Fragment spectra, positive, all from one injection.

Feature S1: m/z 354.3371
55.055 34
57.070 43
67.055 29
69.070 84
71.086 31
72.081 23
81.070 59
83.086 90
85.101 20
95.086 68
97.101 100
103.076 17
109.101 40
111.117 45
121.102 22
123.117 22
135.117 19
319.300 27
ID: Level 3: related to FA 22:1 amide, with +O (+15.9949 Da). Ion C22H44NO2+, neutral C22H43NO2. The link is tentative. Observed at 342 s.

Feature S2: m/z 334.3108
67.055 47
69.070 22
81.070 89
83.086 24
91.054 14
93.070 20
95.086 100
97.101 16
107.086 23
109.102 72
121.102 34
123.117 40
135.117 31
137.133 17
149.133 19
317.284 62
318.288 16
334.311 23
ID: Composition C22H40NO+; not identified further. Class: Fatty Acyls. Estimated probability 1.00. Observed at 346 s.

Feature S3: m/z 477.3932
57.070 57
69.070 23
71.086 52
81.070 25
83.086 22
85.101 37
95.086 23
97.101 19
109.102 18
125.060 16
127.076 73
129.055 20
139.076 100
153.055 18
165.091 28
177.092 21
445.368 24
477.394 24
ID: Composition C30H53O4+; not identified further. Estimated probability 0.98. Observed at 357 s.

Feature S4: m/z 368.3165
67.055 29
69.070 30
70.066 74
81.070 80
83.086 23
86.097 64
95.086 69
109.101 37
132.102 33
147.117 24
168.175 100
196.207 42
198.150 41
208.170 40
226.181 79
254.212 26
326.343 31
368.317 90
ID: Ion formula probably C22H42NO3+. Estimated probability 0.89. Observed at 358 s.

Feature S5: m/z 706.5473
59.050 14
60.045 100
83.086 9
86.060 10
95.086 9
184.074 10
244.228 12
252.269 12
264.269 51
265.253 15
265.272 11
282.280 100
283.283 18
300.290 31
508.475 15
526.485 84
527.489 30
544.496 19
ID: Likely formula C38H75NO10 ([M+H]+, ion C38H76NO10+). Estimated probability 0.99. Observed at 359 s.

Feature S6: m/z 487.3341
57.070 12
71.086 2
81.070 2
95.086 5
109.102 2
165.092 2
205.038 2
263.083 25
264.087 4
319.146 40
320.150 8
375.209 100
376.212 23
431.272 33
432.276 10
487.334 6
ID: Likely formula C30H47O3P ([M+H]+, ion C30H48O3P+). Class: Benzene and substituted derivatives. Estimated probability 0.94. Observed at 363 s.
Chance of each structure for C30H47O3P [M+H]+: 0.08 CCP(=O)(Oc1ccc(C(C)(C)C)cc1C(C)(C)C)Oc1ccc(C(C)(C)C)cc1C(C)(C)C (in silico); 0.06 bis(2,4-ditert-butyl-6-methylphenyl) hydrogen phosphite, Cc1cc(C(C)(C)C)cc(C(C)(C)C)c1OP(O)Oc1c(C)cc(C(C)(C)C)cc1C(C)(C)C; 0.04 bis(2,4-ditert-butylphenyl) ethyl phosphite, CCOP(Oc1ccc(C(C)(C)C)cc1C(C)(C)C)Oc1ccc(C(C)(C)C)cc1C(C)(C)C; 0.04 bis(2,6-ditert-butyl-4-methylphenyl) hydrogen phosphite, Cc1cc(C(C)(C)C)c(OP(O)Oc2c(C(C)(C)C)cc(C)cc2C(C)(C)C)c(C(C)(C)C)c1; 0.78 other

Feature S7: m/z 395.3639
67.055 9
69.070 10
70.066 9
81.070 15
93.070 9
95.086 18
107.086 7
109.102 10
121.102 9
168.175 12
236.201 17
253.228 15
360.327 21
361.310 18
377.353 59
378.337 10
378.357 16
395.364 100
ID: Composition C24H47N2O2+; not identified further. Estimated probability 0.99. Observed at 367 s.

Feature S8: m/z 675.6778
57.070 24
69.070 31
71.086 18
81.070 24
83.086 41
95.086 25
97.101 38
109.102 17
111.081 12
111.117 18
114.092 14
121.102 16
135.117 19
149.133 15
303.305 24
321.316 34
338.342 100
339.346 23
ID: Composition C44H87N2O2+; not identified further. Class: Fatty Acyls. Estimated probability 0.99. Observed at 367 s.

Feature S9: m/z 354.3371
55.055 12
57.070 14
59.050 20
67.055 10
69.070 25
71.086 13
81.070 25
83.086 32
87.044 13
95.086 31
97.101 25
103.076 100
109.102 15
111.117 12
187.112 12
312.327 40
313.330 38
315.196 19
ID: Composition C22H44NO2+; not identified further. Estimated probability 0.99. Observed at 369 s.

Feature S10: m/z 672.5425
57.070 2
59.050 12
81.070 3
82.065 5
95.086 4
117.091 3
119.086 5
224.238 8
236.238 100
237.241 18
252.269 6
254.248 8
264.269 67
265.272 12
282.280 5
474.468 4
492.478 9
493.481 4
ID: Lipid: HexCer 32:1;O2 (C38H73NO8, [M+H]+). Sum composition; the individual chains are not resolved. Observed at 372 s.

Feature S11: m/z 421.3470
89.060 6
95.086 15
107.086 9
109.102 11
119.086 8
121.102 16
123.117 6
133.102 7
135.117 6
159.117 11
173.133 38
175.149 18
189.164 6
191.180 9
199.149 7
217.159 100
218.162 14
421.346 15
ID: Composition C30H45O+; not identified further. Estimated probability 0.98. Observed at 376 s.

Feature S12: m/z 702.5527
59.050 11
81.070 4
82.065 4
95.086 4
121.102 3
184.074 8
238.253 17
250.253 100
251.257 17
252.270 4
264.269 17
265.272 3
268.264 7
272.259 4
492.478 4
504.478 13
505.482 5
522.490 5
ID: Lipid HexCer 33:1;O3 (C39H75NO9, [M+H]+); chains and positions are not fixed. Estimated probability 0.95. Observed at 377 s.

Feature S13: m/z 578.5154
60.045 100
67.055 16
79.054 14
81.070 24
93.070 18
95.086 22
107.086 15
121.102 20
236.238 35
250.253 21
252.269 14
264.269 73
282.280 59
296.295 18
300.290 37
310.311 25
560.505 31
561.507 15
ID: Composition C36H68NO4+; not identified further. Estimated probability 1.00. Observed at 384 s.

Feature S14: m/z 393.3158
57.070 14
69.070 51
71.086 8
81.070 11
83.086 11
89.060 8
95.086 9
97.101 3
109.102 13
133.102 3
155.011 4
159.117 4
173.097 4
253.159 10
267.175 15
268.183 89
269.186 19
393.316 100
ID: Composition C28H41O+; not identified further. Class: Steroids and steroid derivatives. Estimated probability 0.91. Observed at 390 s.
Chance of each structure for C28H40O [M+H]+: 0.10 CC(C)C(C)C=CC(C)C1CC=C2C3=C(CCC21C)C1(C)CCC(=O)C=C1CC3 (in silico); 0.90 other

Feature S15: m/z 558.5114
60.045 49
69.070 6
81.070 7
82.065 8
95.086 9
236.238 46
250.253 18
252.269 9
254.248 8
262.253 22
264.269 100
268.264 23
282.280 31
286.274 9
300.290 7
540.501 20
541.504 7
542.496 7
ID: Composition C33H68NO5+; not identified further. Class: Sphingolipids. Estimated probability 0.99. Observed at 393 s.

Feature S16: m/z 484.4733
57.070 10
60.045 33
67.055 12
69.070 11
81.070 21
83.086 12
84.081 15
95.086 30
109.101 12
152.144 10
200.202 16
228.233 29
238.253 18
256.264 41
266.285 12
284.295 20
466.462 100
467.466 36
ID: Likely formula C30H61NO3 ([M+H]+, ion C30H62NO3+). Class: Sphingolipids. Estimated probability 0.96. Observed at 393 s.

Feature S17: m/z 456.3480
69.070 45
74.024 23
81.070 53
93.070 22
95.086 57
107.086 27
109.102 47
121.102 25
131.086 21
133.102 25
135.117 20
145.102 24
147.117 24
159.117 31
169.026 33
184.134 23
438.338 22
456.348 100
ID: Composition C29H46NO3+; not identified further. Class: Steroids and steroid derivatives. Estimated probability 0.97. Observed at 399 s.

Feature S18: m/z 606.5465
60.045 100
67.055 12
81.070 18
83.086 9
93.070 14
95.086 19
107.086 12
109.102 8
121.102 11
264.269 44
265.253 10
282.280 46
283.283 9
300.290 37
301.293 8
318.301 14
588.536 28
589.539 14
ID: Composition C38H72NO4+; not identified further. Estimated probability 1.00. Observed at 405 s.

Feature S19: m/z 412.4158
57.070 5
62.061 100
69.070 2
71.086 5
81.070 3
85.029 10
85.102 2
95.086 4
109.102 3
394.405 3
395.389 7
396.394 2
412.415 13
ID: NAE 24:0, C26H53NO2, [M+H]+; N-acylethanolamine by its class-specific fragments. Observed at 409 s.

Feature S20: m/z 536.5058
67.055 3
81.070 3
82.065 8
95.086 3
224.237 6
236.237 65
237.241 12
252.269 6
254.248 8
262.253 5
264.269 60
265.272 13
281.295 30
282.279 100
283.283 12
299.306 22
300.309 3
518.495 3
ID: Fragments are those of a ceramide. Mass fits Cer 34:2;O2, C34H65NO3, as [M+H]+. Observed at 410 s.

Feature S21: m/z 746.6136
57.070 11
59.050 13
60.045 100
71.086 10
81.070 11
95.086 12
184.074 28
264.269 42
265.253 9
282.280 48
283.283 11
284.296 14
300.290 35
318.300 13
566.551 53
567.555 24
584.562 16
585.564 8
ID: Likely formula C42H83NO9 ([M+H]+, ion C42H84NO9+). Estimated probability 0.93. Observed at 412 s.

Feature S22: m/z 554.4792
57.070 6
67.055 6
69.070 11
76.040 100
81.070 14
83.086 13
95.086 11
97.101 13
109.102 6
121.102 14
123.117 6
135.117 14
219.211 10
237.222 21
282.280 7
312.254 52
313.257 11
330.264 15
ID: Composition C33H64NO5+; not identified further. Class: Carboxylic acids and derivatives. Estimated probability 1.00. Observed at 415 s.

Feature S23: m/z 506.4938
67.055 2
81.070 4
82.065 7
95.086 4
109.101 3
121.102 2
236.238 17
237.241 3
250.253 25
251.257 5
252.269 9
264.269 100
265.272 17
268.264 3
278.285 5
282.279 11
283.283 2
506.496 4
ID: Level 3: Cer 18:1;O2/15:0 | C33H65NO3 | [M+H-H2O]+. Observed at 422 s.

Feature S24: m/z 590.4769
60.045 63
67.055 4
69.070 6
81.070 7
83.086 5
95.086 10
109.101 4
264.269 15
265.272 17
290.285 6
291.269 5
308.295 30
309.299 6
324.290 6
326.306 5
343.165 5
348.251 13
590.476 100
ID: Likely formula C34H65NO5 ([M+Na]+, ion C34H65NNaO5+). Class: Carboxylic acids and derivatives. Another ion of the same compound would help confirm this. Estimated probability 0.92. Observed at 430 s.

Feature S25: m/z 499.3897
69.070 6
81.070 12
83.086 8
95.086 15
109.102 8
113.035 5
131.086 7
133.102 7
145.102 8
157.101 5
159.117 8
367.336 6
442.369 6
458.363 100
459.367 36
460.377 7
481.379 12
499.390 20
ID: Composition C31H51N2O3+; not identified further. Another ion of the same compound would help confirm this. Estimated probability 0.91. Observed at 435 s.

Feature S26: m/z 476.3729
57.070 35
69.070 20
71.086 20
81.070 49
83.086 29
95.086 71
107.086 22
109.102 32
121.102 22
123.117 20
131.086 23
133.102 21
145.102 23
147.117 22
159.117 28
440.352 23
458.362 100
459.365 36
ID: Ion formula probably C29H50NO4+. Estimated probability 0.80. Observed at 436 s.

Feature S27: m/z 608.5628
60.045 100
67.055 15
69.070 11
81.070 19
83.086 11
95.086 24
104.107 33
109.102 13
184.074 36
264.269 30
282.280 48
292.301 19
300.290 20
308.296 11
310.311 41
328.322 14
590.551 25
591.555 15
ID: Ion C38H74NO4+; neutral C38H73NO4, RDBE 3; structure open. Observed at 438 s.

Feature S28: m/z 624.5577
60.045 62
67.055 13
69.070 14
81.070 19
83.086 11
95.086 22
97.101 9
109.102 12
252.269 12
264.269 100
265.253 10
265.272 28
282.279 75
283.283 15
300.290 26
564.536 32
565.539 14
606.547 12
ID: Likely formula C38H73NO5 ([M+H]+, ion C38H74NO5+). Estimated probability 0.92. Observed at 448 s.

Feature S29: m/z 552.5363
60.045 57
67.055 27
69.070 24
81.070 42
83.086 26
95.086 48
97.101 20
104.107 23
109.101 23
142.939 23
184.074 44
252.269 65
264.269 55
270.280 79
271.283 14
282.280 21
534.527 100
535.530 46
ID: [M+H]+ of Cer 18:1;O2/17:0, C35H69NO3 (rule-based lipid annotation). Observed at 449 s.

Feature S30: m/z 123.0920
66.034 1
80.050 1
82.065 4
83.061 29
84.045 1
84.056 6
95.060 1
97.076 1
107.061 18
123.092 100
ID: Likely formula C7H10N2 ([M+H]+, ion C7H11N2+). Estimated probability 0.96. Observed at 461 s.

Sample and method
Source: Mus musculus
Acquired on: Q-Exactive
Run details: material: feces
Study: assorted dataset
Accession: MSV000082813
